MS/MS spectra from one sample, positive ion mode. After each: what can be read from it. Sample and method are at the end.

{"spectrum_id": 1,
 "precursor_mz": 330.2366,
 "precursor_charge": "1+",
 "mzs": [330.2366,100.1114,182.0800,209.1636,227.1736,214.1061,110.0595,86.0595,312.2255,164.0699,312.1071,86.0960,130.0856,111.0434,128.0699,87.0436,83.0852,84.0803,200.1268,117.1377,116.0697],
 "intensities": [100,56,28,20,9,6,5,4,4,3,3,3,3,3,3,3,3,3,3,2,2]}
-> C16H32N3O4+; most likely C16H31N3O4 as [M+H]+. No structure assigned. Observed at 1.8 min.
Fragment ions: 83.0852 = C6H11+; 84.0803 = C5H10N+; 86.0595 = C4H8NO+; 86.0960 = C5H12N+; 87.0436 = C4H7O2+; 100.1114 = C6H14N+; 110.0595 = C6H8NO+; 111.0434 = C6H7O2+; 116.0697 = C5H10NO2+; 117.1377 = C6H17N2+; 128.0699 = C6H10NO2+; 130.0856 = C6H12NO2+; 164.0699 = C9H10NO2+ (C7H22N2O2 lost); 200.1268 = C10H18NO3+ (C6H14N2O lost); 209.1636 = C12H21N2O+ (C4H11NO3 lost); 214.1061 = C10H16NO4+ (C6H16N2 lost); 227.1736 = C12H23N2O2+ (C4H9NO2 lost); 312.2255 = C16H30N3O3+ (H2O lost); 330.2366 = precursor

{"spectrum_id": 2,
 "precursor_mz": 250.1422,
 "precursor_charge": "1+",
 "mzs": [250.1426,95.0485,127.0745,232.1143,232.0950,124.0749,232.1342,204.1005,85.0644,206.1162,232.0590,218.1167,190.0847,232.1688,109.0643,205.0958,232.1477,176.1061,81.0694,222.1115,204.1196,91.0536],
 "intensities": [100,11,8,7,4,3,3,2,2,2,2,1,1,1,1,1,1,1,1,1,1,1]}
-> Composition C14H20NO3+; not identified further. Observed at 1.9 min.
Fragment ions: 81.0694 = C6H9+ (C8H11NO3 lost); 85.0644 = C5H9O+ (C9H11NO2 lost); 91.0536 = C7H7+ (C7H13NO3 lost); 95.0485 = C6H7O+ (C8H13NO2 lost); 109.0643 = C7H9O+ (C7H11NO2 lost); 124.0749 = C7H10NO+ (C7H10O2 lost); 127.0745 = C7H11O2+ (C7H9NO lost); 176.1061 = C11H14NO+ (C3H6O2 lost); 190.0847 = C11H12NO2+ (C3H8O lost); 204.1005 = C12H14NO2+ (C2H6O lost); 206.1162 = C12H16NO2+ (C2H4O lost); 218.1167 = C13H16NO2+ (CH4O lost); 222.1115 = C12H16NO3+ (C2H4 lost); 250.1426 = precursor

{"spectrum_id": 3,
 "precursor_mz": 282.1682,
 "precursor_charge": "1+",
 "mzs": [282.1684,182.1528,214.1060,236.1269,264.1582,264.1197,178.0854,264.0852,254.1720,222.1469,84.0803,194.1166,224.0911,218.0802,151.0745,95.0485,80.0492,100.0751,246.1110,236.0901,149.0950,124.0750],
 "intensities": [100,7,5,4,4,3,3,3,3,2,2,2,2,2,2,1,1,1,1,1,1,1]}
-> C15H24NO4+; most likely C15H23NO4 as [M+H]+. No structure assigned. Observed at 1.9 min.
Fragment ions: 80.0492 = C5H6N+; 84.0803 = C5H10N+ (C10H14O4 lost); 95.0485 = C6H7O+ (C9H17NO3 lost); 100.0751 = C5H10NO+ (C10H14O3 lost); 124.0750 = C7H10NO+ (C8H14O3 lost); 149.0950 = C10H13O+ (C5H11NO3 lost); 151.0745 = C9H11O2+ (C6H13NO2 lost); 178.0854 = C10H12NO2+ (C5H12O2 lost); 182.1528 = C11H20NO+ (C4H4O3 lost); 194.1166 = C11H16NO2+ (C4H8O2 lost); 214.1060 = C10H16NO4+ (C5H8 lost); 222.1469 = C13H20NO2+ (C2H4O2 lost); 224.0911 = C11H14NO4+ (C4H10 lost); 236.1269 = C13H18NO3+ (C2H6O lost); 264.1582 = C15H22NO3+ (H2O lost); 282.1684 = precursor

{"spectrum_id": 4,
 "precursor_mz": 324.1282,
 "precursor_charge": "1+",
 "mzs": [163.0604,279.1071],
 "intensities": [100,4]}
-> C13H18N5O5+; most likely C13H17N5O5 as [M+H]+. No structure assigned. Likely class: Purine nucleosides. Observed at 1.9 min.
Fragment ions: 163.0604 = C7H7N4O+ (C6H11NO4 lost); 279.1071 = C12H15N4O4+ (CH3NO lost)

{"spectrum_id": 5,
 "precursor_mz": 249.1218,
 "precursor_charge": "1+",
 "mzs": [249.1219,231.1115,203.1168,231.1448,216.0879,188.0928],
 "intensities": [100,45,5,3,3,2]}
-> C13H17N2O3+; most likely C13H16N2O3 as [M+H]+. No structure assigned. Observed at 1.9 min.
Fragment ions: 203.1168 = C12H15N2O+ (CH2O2 lost); 231.1115 = C13H15N2O2+ (H2O lost); 249.1219 = precursor

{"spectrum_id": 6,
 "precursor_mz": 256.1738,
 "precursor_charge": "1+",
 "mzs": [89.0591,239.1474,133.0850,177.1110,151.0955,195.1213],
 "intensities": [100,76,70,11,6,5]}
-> Best structure, with high confidence: pentaethylene glycol, OCCOCCOCCOCCOCCO (C10H22O6, [M+NH4]+). Likely class: Organooxygen compounds. Observed at 1.9 min.
Ranked candidates for C10H22O6 [M+NH4]+: pentaethylene glycol, OCCOCCOCCOCCOCCO, p=0.91; not listed, p=0.09
Fragment ions: 89.0591 = C4H9O2+ (*CCOCCO); 133.0850 = C6H13O3+ (*CCOCCOCCO); 151.0955 = C6H15O4+ (*OCCOCCOCCO); 177.1110 = C8H17O4+ (*CCOCCOCCOCCO); 195.1213 = C8H19O5+ (*OCCOCCOCCOCCO); 239.1474 = C10H23O6+ (NH3 lost)

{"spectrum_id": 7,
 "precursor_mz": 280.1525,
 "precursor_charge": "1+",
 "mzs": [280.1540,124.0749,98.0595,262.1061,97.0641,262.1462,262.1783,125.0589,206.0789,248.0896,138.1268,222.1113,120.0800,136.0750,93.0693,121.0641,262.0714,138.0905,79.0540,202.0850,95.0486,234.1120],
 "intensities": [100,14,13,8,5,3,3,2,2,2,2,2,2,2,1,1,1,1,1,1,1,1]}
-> Composition C15H22NO4+; not identified further. Observed at 2.0 min.
Fragment ions: 79.0540 = C6H7+; 93.0693 = C7H9+ (C8H13NO4 lost); 95.0486 = C6H7O+ (C9H15NO3 lost); 97.0641 = C6H9O+ (C9H13NO3 lost); 98.0595 = C5H8NO+ (C10H14O3 lost); 120.0800 = C8H10N+ (C7H12O4 lost); 121.0641 = C8H9O+ (C7H13NO3 lost); 124.0749 = C7H10NO+ (C8H12O3 lost); 125.0589 = C7H9O2+ (C8H13NO2 lost); 136.0750 = C8H10NO+ (C7H12O3 lost); 138.0905 = C8H12NO+ (C7H10O3 lost); 138.1268 = C9H16N+ (C6H6O4 lost); 202.0850 = C12H12NO2+ (C3H10O2 lost); 206.0789 = C11H12NO3+ (C4H10O lost); 222.1113 = C12H16NO3+ (C3H6O lost); 280.1540 = precursor

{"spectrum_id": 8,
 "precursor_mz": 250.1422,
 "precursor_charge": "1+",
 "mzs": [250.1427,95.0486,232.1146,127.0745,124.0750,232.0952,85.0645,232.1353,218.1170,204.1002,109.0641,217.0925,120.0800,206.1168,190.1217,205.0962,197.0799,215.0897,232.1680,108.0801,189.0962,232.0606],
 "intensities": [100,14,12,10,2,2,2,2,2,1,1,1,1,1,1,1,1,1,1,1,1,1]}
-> Composition C14H20NO3+; not identified further. Observed at 2.0 min.
Fragment ions: 85.0645 = C5H9O+ (C9H11NO2 lost); 95.0486 = C6H7O+ (C8H13NO2 lost); 108.0801 = C7H10N+ (C7H10O3 lost); 109.0641 = C7H9O+ (C7H11NO2 lost); 120.0800 = C8H10N+ (C6H10O3 lost); 124.0750 = C7H10NO+ (C7H10O2 lost); 127.0745 = C7H11O2+ (C7H9NO lost); 190.1217 = C12H16NO+ (C2H4O2 lost); 204.1002 = C12H14NO2+ (C2H6O lost); 206.1168 = C12H16NO2+ (C2H4O lost); 218.1170 = C13H16NO2+ (CH4O lost); 250.1427 = precursor

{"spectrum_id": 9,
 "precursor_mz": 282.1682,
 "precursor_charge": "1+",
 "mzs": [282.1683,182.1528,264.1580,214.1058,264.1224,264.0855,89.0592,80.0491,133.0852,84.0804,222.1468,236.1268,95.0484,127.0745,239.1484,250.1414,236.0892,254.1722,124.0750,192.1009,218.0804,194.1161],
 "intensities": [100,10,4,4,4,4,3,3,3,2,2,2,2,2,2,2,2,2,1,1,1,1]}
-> C15H24NO4+; most likely C15H23NO4 as [M+H]+. No structure assigned. Observed at 2.0 min.
Fragment ions: 80.0491 = C5H6N+; 84.0804 = C5H10N+ (C10H14O4 lost); 95.0484 = C6H7O+ (C9H17NO3 lost); 124.0750 = C7H10NO+ (C8H14O3 lost); 127.0745 = C7H11O2+ (C8H13NO2 lost); 182.1528 = C11H20NO+ (C4H4O3 lost); 192.1009 = C11H14NO2+ (C4H10O2 lost); 194.1161 = C11H16NO2+ (C4H8O2 lost); 214.1058 = C10H16NO4+ (C5H8 lost); 222.1468 = C13H20NO2+ (C2H4O2 lost); 236.1268 = C13H18NO3+ (C2H6O lost); 250.1414 = C14H20NO3+ (CH4O lost); 264.1580 = C15H22NO3+ (H2O lost); 282.1683 = precursor

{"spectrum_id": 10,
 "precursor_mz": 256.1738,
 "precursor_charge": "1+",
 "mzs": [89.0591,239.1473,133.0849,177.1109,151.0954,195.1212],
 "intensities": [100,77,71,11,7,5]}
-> Best structure, with high confidence: pentaethylene glycol, OCCOCCOCCOCCOCCO (C10H22O6, [M+NH4]+). Likely class: Organooxygen compounds. Observed at 2.0 min.
Ranked candidates for C10H22O6 [M+NH4]+: pentaethylene glycol, OCCOCCOCCOCCOCCO, p=0.91; not listed, p=0.09
Fragment ions: 89.0591 = C4H9O2+ (*CCOCCO); 133.0849 = C6H13O3+ (*CCOCCOCCO); 151.0954 = C6H15O4+ (*OCCOCCOCCO); 177.1109 = C8H17O4+ (*CCOCCOCCOCCO); 195.1212 = C8H19O5+ (*OCCOCCOCCOCCO); 239.1473 = C10H23O6+ (NH3 lost)

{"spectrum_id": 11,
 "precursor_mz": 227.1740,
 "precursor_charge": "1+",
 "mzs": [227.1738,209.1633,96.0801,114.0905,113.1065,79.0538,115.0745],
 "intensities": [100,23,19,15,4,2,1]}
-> Composition C12H23N2O2+; not identified further. Observed at 2.0 min.
Fragment ions: 79.0538 = C6H7+ (C6H16N2O2 lost); 96.0801 = C6H10N+ (C6H13NO2 lost); 113.1065 = C6H13N2+ (C6H10O2 lost); 114.0905 = C6H12NO+ (C6H11NO lost); 115.0745 = C6H11O2+ (C6H12N2 lost); 209.1633 = C12H21N2O+ (H2O lost); 227.1738 = precursor

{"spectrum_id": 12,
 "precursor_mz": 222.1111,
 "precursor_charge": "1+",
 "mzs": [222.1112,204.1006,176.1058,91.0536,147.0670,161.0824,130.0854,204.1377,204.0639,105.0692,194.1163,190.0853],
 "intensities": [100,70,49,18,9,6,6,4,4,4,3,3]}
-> C12H16NO3+; most likely C12H15NO3 as [M+H]+. No structure assigned. Observed at 2.0 min.
Fragment ions: 91.0536 = C7H7+ (C5H9NO3 lost); 105.0692 = C8H9+ (C4H7NO3 lost); 130.0854 = C6H12NO2+ (C6H4O lost); 147.0670 = C9H9NO+•; 176.1058 = C11H14NO+ (CH2O2 lost); 190.0853 = C11H12NO2+ (CH4O lost); 194.1163 = C11H16NO2+ (CO lost); 204.1006 = C12H14NO2+ (H2O lost); 222.1112 = precursor

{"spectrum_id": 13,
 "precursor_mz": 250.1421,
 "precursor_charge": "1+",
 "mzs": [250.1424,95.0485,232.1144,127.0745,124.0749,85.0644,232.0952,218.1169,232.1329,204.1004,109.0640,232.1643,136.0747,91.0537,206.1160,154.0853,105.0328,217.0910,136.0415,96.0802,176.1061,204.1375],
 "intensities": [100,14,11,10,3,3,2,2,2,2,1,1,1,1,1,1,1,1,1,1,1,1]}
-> Composition C14H20NO3+; not identified further. Observed at 2.1 min.
Fragment ions: 85.0644 = C5H9O+ (C9H11NO2 lost); 91.0537 = C7H7+ (C7H13NO3 lost); 95.0485 = C6H7O+ (C8H13NO2 lost); 96.0802 = C6H10N+ (C8H10O3 lost); 105.0328 = C7H5O+ (C7H15NO2 lost); 109.0640 = C7H9O+ (C7H11NO2 lost); 124.0749 = C7H10NO+ (C7H10O2 lost); 127.0745 = C7H11O2+ (C7H9NO lost); 136.0747 = C8H10NO+ (C6H10O2 lost); 154.0853 = C8H12NO2+ (C6H8O lost); 176.1061 = C11H14NO+ (C3H6O2 lost); 204.1004 = C12H14NO2+ (C2H6O lost); 204.1375 = C13H18NO+ (CH2O2 lost); 206.1160 = C12H16NO2+ (C2H4O lost); 218.1169 = C13H16NO2+ (CH4O lost); 250.1424 = precursor

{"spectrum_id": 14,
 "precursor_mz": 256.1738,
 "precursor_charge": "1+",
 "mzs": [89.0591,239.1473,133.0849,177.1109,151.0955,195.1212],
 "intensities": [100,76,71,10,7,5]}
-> Best structure, with high confidence: pentaethylene glycol, OCCOCCOCCOCCOCCO (C10H22O6, [M+NH4]+). Likely class: Organooxygen compounds. Observed at 2.1 min.
Ranked candidates for C10H22O6 [M+NH4]+: pentaethylene glycol, OCCOCCOCCOCCOCCO, p=0.91; not listed, p=0.09
Fragment ions: 89.0591 = C4H9O2+ (*CCOCCO); 133.0849 = C6H13O3+ (*CCOCCOCCO); 151.0955 = C6H15O4+ (*OCCOCCOCCO); 177.1109 = C8H17O4+ (*CCOCCOCCOCCO); 195.1212 = C8H19O5+ (*OCCOCCOCCOCCO); 239.1473 = C10H23O6+ (NH3 lost)

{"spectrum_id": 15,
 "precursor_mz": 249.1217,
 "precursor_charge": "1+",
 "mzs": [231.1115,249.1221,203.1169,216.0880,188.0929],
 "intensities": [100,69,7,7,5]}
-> C13H17N2O3+; most likely C13H16N2O3 as [M+H]+. No structure assigned. Observed at 2.1 min.
Ranked candidates for C13H16N2O3 [M+H]+: Cc1c(N)c(O)c2c(C)c3n(c2c1O)CCC3O, p=0.05; Cc1c(CO)c2c(n1C)C(=O)C=C(N(C)C)C2=O, p=0.05; CC1=C(N2CC2)C(=O)C(CCO)=C(N2CC2)C1=O, p=0.03; not listed, p=0.87
Fragment ions: 203.1169 = C12H15N2O+ (CH2O2 lost); 231.1115 = C13H15N2O2+ (H2O lost); 249.1221 = precursor

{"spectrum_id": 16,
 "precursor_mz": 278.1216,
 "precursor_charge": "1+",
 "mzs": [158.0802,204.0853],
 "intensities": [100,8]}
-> C11H20NO7+; most likely C11H19NO7 as [M+H]+. No structure assigned. Likely class: Carboxylic acids and derivatives. Observed at 2.1 min.
Fragment ions: 158.0802 = C7H12NO3+ (C4H8O4 lost); 204.0853 = C8H14NO5+ (C3H6O2 lost)

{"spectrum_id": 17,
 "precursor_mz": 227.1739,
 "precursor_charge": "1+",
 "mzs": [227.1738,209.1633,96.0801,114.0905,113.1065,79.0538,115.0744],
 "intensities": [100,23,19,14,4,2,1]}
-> Composition C12H23N2O2+; not identified further. Observed at 2.1 min.
Fragment ions: 79.0538 = C6H7+ (C6H16N2O2 lost); 96.0801 = C6H10N+ (C6H13NO2 lost); 113.1065 = C6H13N2+ (C6H10O2 lost); 114.0905 = C6H12NO+ (C6H11NO lost); 115.0744 = C6H11O2+ (C6H12N2 lost); 209.1633 = C12H21N2O+ (H2O lost); 227.1738 = precursor

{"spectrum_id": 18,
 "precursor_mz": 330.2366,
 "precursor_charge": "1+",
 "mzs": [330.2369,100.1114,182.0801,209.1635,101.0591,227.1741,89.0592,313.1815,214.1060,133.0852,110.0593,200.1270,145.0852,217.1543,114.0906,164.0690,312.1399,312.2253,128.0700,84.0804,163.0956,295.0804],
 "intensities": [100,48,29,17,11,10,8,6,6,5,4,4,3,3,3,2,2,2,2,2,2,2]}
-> C16H32N3O4+; most likely C16H31N3O4 as [M+H]+. No structure assigned. Likely class: Carboxylic acids and derivatives. Observed at 2.1 min.
Fragment ions: 84.0804 = C5H10N+; 100.1114 = C6H14N+; 101.0591 = C5H9O2+; 110.0593 = C6H8NO+; 114.0906 = C6H12NO+; 128.0700 = C6H10NO2+; 145.0852 = C7H13O3+ (C9H19N3O lost); 163.0956 = C7H15O4+ (C9H17N3 lost); 164.0690 = C9H10NO2+ (C7H22N2O2 lost); 200.1270 = C10H18NO3+ (C6H14N2O lost); 209.1635 = C12H21N2O+ (C4H11NO3 lost); 214.1060 = C10H16NO4+ (C6H16N2 lost); 227.1741 = C12H23N2O2+ (C4H9NO2 lost); 312.2253 = C16H30N3O3+ (H2O lost); 330.2369 = precursor

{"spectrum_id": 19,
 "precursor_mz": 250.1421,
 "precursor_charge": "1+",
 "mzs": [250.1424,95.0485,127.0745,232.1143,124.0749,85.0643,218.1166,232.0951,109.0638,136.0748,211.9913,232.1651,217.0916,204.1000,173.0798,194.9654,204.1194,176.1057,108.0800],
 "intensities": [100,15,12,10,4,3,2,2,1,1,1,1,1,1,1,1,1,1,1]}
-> Composition C14H20NO3+; not identified further. Observed at 2.2 min.
Fragment ions: 85.0643 = C5H9O+ (C9H11NO2 lost); 95.0485 = C6H7O+ (C8H13NO2 lost); 108.0800 = C7H10N+ (C7H10O3 lost); 109.0638 = C7H9O+ (C7H11NO2 lost); 124.0749 = C7H10NO+ (C7H10O2 lost); 127.0745 = C7H11O2+ (C7H9NO lost); 136.0748 = C8H10NO+ (C6H10O2 lost); 176.1057 = C11H14NO+ (C3H6O2 lost); 204.1000 = C12H14NO2+ (C2H6O lost); 218.1166 = C13H16NO2+ (CH4O lost); 250.1424 = precursor

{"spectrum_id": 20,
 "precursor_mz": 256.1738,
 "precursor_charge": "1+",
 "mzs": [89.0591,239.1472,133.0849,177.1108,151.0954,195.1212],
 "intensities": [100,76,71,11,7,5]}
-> Best structure, with high confidence: pentaethylene glycol, OCCOCCOCCOCCOCCO (C10H22O6, [M+NH4]+). Likely class: Organooxygen compounds. Observed at 2.2 min.
Ranked candidates for C10H22O6 [M+NH4]+: pentaethylene glycol, OCCOCCOCCOCCOCCO, p=0.91; not listed, p=0.09
Fragment ions: 89.0591 = C4H9O2+ (*CCOCCO); 133.0849 = C6H13O3+ (*CCOCCOCCO); 151.0954 = C6H15O4+ (*OCCOCCOCCO); 177.1108 = C8H17O4+ (*CCOCCOCCOCCO); 195.1212 = C8H19O5+ (*OCCOCCOCCOCCO); 239.1472 = C10H23O6+ (NH3 lost)

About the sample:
Source given for the study: environmental samples
MS platform: Q Exactive
Study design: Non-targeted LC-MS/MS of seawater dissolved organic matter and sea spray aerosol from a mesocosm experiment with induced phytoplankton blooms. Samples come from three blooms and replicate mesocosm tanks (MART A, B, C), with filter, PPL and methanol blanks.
Setting: BEAST 2018 mesocosm experiment
Material: seawater dissolved organic matter
Bloom: 3
Extract: PPL solid-phase extraction
Title: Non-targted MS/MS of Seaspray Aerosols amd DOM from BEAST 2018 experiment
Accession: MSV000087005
